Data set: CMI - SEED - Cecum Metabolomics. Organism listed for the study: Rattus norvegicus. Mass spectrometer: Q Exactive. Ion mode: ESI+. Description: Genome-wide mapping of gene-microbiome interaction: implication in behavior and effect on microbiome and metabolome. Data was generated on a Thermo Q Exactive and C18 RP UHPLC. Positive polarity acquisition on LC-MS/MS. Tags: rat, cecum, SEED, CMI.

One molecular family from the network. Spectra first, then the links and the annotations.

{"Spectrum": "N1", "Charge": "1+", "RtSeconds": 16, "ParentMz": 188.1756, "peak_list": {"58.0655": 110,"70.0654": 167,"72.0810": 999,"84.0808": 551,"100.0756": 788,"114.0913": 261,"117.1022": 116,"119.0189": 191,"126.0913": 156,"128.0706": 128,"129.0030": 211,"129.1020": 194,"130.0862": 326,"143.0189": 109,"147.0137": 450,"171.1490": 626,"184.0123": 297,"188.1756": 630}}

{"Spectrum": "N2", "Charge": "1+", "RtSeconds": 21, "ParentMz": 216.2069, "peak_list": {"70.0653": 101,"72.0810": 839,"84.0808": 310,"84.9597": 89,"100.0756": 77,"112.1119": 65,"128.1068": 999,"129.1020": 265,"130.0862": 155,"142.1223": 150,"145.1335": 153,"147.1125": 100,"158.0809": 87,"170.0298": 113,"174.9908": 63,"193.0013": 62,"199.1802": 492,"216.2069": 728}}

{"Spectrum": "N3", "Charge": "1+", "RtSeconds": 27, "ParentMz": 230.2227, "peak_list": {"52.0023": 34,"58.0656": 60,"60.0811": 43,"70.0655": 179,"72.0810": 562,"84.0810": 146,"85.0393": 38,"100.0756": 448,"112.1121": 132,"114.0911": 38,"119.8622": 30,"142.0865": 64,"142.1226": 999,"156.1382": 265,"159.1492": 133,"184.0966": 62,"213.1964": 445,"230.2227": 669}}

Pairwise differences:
N1 to N2: +28.0313, +C2H4
N2 to N3: +14.0159, +CH2

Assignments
N1: C9H21N3O, [M+H]+: N1-Acetylspermidine or an isomer (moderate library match). CC(=O)NCCCNCCCCN
N2: Likely formula C11H25N3O ([M+H]+, ion C11H26N3O+). Class: Carboximidic acids and derivatives.
N3: Main product ions: 213.1964 C12H25N2O+, 156.1382 C9H18NO+, 142.1226 C8H16NO+, 100.0756 C5H10NO+, 72.0810 C4H10N+, 70.0655 C4H8N+. Likely formula C12H27N3O ([M+H]+, ion C12H28N3O+). Class: Carboximidic acids and derivatives. (p = 0.98)
